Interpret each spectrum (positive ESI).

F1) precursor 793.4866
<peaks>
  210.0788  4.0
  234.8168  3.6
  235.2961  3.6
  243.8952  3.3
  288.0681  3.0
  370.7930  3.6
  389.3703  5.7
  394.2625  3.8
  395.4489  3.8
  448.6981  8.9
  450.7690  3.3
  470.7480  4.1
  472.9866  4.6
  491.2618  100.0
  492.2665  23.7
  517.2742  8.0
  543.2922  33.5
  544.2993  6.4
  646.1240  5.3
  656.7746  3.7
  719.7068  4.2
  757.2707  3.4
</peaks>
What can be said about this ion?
Unknown. tR 2182 s.

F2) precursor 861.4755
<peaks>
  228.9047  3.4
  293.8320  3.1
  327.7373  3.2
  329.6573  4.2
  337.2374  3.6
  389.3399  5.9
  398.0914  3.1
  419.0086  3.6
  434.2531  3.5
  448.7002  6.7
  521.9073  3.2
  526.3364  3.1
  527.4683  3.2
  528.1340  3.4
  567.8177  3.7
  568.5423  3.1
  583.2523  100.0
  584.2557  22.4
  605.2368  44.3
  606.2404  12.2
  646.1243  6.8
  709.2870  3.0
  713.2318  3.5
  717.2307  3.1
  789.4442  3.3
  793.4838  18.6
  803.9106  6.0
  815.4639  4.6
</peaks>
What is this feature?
Unknown. tR 2174 s.

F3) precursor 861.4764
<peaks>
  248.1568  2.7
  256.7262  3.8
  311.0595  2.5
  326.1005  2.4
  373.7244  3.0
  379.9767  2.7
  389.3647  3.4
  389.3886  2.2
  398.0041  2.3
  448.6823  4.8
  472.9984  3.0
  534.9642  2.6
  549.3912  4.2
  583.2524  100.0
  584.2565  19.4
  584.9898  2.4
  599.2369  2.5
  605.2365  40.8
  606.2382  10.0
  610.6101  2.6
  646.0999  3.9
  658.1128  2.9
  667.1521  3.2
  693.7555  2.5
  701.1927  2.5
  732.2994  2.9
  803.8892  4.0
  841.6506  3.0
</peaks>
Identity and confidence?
Not annotated. tR 2193 s.

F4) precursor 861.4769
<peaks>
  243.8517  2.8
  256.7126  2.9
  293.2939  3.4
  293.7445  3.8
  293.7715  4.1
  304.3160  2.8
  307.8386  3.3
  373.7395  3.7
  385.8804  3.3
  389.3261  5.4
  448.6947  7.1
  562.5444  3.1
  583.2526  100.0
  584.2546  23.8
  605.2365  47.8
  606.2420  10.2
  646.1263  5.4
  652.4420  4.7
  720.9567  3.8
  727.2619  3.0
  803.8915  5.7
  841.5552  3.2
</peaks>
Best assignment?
No annotation. tR 2188 s.

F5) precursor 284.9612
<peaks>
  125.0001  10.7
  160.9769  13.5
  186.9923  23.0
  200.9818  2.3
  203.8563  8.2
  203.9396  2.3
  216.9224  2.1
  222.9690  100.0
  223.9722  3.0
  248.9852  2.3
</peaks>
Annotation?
Level 2: Tris(2-chloroethyl) phosphate | C6H12Cl3O4P | [M+H]+ | O=P(OCCCl)(OCCCl)OCCCl. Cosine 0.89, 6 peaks. tR 2285 s.
Assigned peaks: 248.9852 C6H12Cl2O4P+ (loss of HCl)

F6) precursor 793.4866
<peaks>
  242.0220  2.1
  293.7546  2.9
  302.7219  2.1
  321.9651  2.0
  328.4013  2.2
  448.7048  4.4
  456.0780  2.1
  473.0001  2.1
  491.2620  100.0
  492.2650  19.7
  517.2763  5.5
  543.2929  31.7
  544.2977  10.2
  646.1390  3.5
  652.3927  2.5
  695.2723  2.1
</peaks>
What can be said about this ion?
No confident match or formula. tR 2177 s.

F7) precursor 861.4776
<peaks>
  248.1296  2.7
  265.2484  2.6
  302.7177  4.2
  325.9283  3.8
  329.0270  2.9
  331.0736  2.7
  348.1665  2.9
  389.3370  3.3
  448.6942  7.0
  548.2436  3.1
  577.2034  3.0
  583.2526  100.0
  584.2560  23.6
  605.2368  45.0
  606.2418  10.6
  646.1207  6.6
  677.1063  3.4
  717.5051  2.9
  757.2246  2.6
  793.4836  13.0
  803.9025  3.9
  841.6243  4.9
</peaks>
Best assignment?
Unknown. tR 2179 s.

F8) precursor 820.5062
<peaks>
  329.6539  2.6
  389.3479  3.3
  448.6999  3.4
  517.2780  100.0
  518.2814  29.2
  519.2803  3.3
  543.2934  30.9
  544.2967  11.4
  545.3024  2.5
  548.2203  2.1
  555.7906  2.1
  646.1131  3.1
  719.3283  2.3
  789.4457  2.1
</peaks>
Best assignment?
Unassigned. tR 2238 s.

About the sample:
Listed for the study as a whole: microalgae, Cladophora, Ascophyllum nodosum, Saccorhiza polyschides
MS platform: LTQ Orbitrap
Preparation in this study: Cultures with HP-20 resin, cells and resin extracted with ethyl acetate, dissolved in methanol at 1 mg/mL; ACE C18 column, water/acetonitrile with 0.1% formic acid gradient, LTQ Orbitrap, positive ESI, data-dependent MS/MS.
Run details: material: microalgal culture extract; strain: CCAP 940-1C; extract: ethyl acetate
Title: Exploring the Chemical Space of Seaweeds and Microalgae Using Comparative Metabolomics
